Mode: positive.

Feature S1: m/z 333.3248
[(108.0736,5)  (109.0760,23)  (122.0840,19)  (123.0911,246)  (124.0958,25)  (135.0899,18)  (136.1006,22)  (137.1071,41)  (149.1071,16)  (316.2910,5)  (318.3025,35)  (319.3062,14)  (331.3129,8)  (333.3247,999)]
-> The ion is C22H41N2+. Eluted at 9.0 min.
Peaks: m/z 109.0760 C6H9N2+; m/z 123.0911 C7H11N2+; m/z 135.0899 C8H11N2+; m/z 137.1071 C8H13N2+; m/z 149.1071 C9H13N2+; m/z 333.3247 precursor
Possible structures for C22H41N2 [M]+ (probability): 30% N,N-dimethyl-1-pentadecylpyridin-1-ium-4-amine, CCCCCCCCCCCCCCC[n+]1ccc(N(C)C)cc1; 70% other

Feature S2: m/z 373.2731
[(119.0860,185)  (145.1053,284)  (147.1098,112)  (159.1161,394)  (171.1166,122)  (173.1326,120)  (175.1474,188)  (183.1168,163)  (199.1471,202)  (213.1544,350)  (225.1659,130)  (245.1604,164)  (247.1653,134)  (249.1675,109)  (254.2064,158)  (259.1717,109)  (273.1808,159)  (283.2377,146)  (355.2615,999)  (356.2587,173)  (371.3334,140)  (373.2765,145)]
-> The ion is C24H37O3+. Likely class: Steroids and steroid derivatives. Eluted at 9.0 min.
Peaks: m/z 119.0860 C9H11+; m/z 159.1161 C12H15+; m/z 171.1166 C13H15+; m/z 173.1326 C13H17+; m/z 175.1474 C13H19+; m/z 183.1168 C14H15+; m/z 199.1471 C15H19+; m/z 355.2615 C24H35O2+; m/z 373.2765 precursor

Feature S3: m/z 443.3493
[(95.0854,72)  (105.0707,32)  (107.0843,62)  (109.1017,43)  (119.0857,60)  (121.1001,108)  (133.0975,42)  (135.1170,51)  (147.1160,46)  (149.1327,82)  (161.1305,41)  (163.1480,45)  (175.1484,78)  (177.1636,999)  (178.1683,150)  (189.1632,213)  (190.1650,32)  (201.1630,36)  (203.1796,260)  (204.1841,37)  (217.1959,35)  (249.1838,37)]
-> C29H47O3+; most likely C29H46O3 as [M+H]+. No structure assigned. Likely class: Prenol lipids. Eluted at 6.9 min.
Peaks: m/z 95.0854 C7H11+; m/z 107.0843 C8H11+; m/z 109.1017 C8H13+; m/z 119.0857 C9H11+; m/z 121.1001 C9H13+; m/z 135.1170 C10H15+; m/z 147.1160 C11H15+; m/z 149.1327 C11H17+; m/z 161.1305 C12H17+; m/z 163.1480 C12H19+; m/z 175.1484 C13H19+; m/z 177.1636 C13H21+; m/z 189.1632 C14H21+; m/z 203.1796 C15H23+

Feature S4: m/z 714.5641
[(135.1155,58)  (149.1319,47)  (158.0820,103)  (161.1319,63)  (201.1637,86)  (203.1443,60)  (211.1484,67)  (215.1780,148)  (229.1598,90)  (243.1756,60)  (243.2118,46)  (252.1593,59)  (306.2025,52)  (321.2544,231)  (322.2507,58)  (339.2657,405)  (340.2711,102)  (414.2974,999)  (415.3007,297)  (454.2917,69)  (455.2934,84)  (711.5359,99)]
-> C44H76NO6+; most likely C44H75NO6 as [M+H]+. No structure assigned. Likely class: Steroids and steroid derivatives. Eluted at 9.1 min.
Peaks: m/z 135.1155 C10H15+; m/z 149.1319 C11H17+; m/z 158.0820 C7H12NO3+; m/z 161.1319 C12H17+; m/z 201.1637 C15H21+; m/z 203.1443 C14H19O+; m/z 211.1484 C16H19+; m/z 215.1780 C16H23+; m/z 229.1598 C16H21O+; m/z 243.1756 C17H23O+; m/z 243.2118 C18H27+; m/z 252.1593 C14H22NO3+; m/z 321.2544 C24H33+; m/z 322.2507 C23H32N+; m/z 339.2657 C24H35O+; m/z 414.2974 C26H40NO3+
Possible structures for C44H75NO6 [M+H]+ (probability): 14% CCCCCCCCC=CCCCCCCCC(=O)OC1CCC2(C)C(CCC3C2CC(O)C2(C)C(C(C)CCC(=O)NCC(=O)O)CCC32)C1 (in silico); 86% other

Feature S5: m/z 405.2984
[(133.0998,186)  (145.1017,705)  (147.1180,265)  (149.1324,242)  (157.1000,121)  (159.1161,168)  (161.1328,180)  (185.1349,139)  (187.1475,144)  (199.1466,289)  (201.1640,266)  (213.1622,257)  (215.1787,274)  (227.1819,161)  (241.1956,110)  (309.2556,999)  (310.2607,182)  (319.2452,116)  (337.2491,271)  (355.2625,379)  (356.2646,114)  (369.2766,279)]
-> [M+H]+, C25H40O4, COC(=O)CCC(C)C1CCC2C3CCC4CC(O)CCC4(C)C3CC(=O)C12C, methyl (3alpha)-3-hydroxy-12-oxocholan-24-oate [level 2]. Class: Lipids and lipid-like molecules > Steroids and steroid derivatives. Eluted at 6.2 min.
Peaks: m/z 133.0998 C10H13+; m/z 145.1017 C11H13+; m/z 147.1180 C11H15+; m/z 149.1324 C11H17+; m/z 157.1000 C12H13+; m/z 159.1161 C12H15+; m/z 161.1328 C12H17+; m/z 187.1475 C14H19+; m/z 199.1466 C15H19+; m/z 201.1640 C15H21+; m/z 213.1622 C16H21+; m/z 215.1787 C16H23+; m/z 241.1956 C18H25+; m/z 309.2556 C23H33+; m/z 337.2491 C24H33O+; m/z 355.2625 C24H35O2+; m/z 369.2766 C25H37O2+

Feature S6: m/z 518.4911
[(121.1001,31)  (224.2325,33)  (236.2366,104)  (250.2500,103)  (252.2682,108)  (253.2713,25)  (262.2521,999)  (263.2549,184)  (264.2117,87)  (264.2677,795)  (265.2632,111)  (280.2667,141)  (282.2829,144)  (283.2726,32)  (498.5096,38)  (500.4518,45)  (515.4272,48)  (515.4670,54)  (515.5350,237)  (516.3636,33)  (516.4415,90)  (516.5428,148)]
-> Cer 34:2;O2, C34H65NO3, [M+H-H2O]+; ceramide by its class-specific fragments. Eluted at 9.1 min.
Peaks: m/z 236.2366 C16H30N+; m/z 250.2500 C17H32N+; m/z 252.2682 C17H34N+; m/z 262.2521 C18H32N+; m/z 264.2677 C18H34N+

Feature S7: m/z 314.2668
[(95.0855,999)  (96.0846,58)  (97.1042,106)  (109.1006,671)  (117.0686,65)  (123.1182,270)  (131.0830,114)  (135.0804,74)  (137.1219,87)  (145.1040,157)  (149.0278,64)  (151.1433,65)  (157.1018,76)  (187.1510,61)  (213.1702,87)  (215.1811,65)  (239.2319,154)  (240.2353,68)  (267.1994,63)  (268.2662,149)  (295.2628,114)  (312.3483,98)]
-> The ion is C18H36NO3+. Likely class: Carboxylic acids and derivatives. Eluted at 6.7 min.
Peaks: m/z 95.0855 C7H11+; m/z 109.1006 C8H13+; m/z 117.0686 C9H9+; m/z 123.1182 C9H15+; m/z 135.0804 C9H11O+; m/z 157.1018 C12H13+; m/z 215.1811 C16H23+

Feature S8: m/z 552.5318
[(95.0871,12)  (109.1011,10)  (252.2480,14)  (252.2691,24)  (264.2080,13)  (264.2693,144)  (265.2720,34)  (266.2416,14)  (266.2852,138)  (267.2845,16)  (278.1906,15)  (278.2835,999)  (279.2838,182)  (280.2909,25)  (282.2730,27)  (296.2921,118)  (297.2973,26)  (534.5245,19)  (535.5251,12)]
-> C35H70NO3+; most likely C35H69NO3 as [M+H]+. No structure assigned. Likely class: Sphingolipids. Eluted at 9.6 min.
Peaks: m/z 264.2693 C18H34N+; m/z 266.2852 C18H36N+; m/z 278.2835 C19H36N+; m/z 296.2921 C19H38NO+

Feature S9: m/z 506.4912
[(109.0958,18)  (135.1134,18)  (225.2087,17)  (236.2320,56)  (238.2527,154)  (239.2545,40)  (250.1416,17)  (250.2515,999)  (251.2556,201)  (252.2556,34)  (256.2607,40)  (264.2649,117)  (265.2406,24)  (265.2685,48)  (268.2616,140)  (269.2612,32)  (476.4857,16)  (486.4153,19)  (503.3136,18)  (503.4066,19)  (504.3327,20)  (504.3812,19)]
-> C33H64NO2+; most likely C33H65NO3 as [M+H-H2O]+. No structure assigned. Likely class: Sphingolipids. Eluted at 9.2 min.
Peaks: m/z 238.2527 C16H32N+; m/z 250.2515 C17H32N+; m/z 264.2649 C18H34N+; m/z 268.2616 C17H34NO+

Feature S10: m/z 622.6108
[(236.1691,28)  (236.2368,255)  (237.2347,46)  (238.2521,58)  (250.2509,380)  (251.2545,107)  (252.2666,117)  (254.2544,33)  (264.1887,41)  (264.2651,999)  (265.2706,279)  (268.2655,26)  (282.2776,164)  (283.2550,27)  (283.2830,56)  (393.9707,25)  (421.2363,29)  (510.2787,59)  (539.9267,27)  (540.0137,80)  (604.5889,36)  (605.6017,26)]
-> [M+H]+ of Cer 40:1;O2, C40H79NO3 (rule-based lipid annotation). Only the total of carbons and double bonds is known. Eluted at 11.6 min.
Peaks: m/z 236.2368 C16H30N+; m/z 238.2521 C16H32N+; m/z 250.2509 C17H32N+; m/z 252.2666 C17H34N+; m/z 264.2651 C18H34N+; m/z 282.2776 C18H36NO+

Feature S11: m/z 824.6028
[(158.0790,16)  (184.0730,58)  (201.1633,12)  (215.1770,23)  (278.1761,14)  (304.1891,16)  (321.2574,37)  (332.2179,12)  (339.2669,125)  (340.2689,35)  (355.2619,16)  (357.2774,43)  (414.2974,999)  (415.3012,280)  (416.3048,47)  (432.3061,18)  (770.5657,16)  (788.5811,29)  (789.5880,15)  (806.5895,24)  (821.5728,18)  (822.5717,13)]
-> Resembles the [M+H]+ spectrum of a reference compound (CC(CCC(=O)OC(=O)CCC(C)C1CCC2C3C(O)CC4CC(O)CCC4(C)C3CCC12C)C1CCC2C3C(O)CC4CC(O)CCC4(C)C3CCC12C, m/z 767.5820); the precursor differs by +C2H3NO. Formula C50H81NO8, [M+H]+. The scaffold is a hypothesis. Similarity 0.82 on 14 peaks. Eluted at 7.7 min.
Peaks: m/z 201.1633 C15H21+; m/z 215.1770 C16H23+; m/z 278.1761 C16H24NO3+; m/z 304.1891 C18H26NO3+; m/z 321.2574 C24H33+; m/z 339.2669 C24H35O+; m/z 355.2619 C24H35O2+; m/z 357.2774 C24H37O2+; m/z 414.2974 C26H40NO3+; m/z 788.5811 C50H78NO6+; m/z 806.5895 C50H80NO7+

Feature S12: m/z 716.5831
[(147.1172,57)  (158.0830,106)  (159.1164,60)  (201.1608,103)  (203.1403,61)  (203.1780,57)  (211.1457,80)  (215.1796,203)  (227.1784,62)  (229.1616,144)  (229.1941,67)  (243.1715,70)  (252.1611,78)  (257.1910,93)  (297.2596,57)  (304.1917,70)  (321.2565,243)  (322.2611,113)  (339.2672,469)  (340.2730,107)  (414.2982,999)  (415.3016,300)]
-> C44H78NO6+; most likely C44H77NO6 as [M+H]+. No structure assigned. Likely class: Steroids and steroid derivatives. Eluted at 9.5 min.
Peaks: m/z 147.1172 C11H15+; m/z 159.1164 C12H15+; m/z 203.1403 C14H19O+; m/z 203.1780 C15H23+; m/z 211.1457 C16H19+; m/z 215.1796 C16H23+; m/z 227.1784 C17H23+; m/z 229.1941 C17H25+; m/z 243.1715 C17H23O+; m/z 252.1611 C14H22NO3+; m/z 257.1910 C18H25O+; m/z 297.2596 C22H33+; m/z 304.1917 C18H26NO3+; m/z 321.2565 C24H33+; m/z 339.2672 C24H35O+; m/z 414.2982 C26H40NO3+
Possible structures for C44H77NO6 [M+H]+ (probability): 48% CCCCCCCCCCCCCCCCCC(=O)OC1CCC2(C)C(CCC3C2CC(O)C2(C)C(C(C)CCC(=O)NCC(=O)O)CCC32)C1; 52% other

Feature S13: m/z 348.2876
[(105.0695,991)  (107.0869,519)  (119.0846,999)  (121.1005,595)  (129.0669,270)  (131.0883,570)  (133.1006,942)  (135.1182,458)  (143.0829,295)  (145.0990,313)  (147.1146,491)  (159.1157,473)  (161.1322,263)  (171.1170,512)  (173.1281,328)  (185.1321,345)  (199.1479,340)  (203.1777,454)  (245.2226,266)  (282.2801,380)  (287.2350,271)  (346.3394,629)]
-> C22H37NO2, [M+H]+: NAE 20:4 or an isomer (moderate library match). Double-bond position and branching are not determined. Belongs to N-acylethanolamine. Eluted at 6.6 min.
Peaks: m/z 105.0695 C8H9+; m/z 107.0869 C8H11+; m/z 119.0846 C9H11+; m/z 121.1005 C9H13+; m/z 133.1006 C10H13+; m/z 135.1182 C10H15+; m/z 145.0990 C11H13+; m/z 147.1146 C11H15+; m/z 159.1157 C12H15+; m/z 161.1322 C12H17+; m/z 171.1170 C13H15+; m/z 185.1321 C14H17+; m/z 203.1777 C15H23+; m/z 287.2350 C20H31O+

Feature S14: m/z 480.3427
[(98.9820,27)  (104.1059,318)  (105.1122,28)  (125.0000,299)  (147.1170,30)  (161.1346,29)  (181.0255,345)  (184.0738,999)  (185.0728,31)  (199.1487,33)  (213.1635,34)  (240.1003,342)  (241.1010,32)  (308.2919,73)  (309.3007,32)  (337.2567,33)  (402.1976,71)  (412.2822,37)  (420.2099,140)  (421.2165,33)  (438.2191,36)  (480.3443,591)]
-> C24H51NO6P+; most likely C24H50NO6P as [M+H]+. No structure assigned. Likely class: Glycerophospholipids. Eluted at 6.1 min.
Peaks: m/z 104.1059 C5H14NO+; m/z 125.0000 C2H6O4P+; m/z 181.0255 C5H10O5P+; m/z 308.2919 C20H38NO+; m/z 480.3443 precursor

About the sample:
Source given for the study: animalia
Instrument: maXis
Preparation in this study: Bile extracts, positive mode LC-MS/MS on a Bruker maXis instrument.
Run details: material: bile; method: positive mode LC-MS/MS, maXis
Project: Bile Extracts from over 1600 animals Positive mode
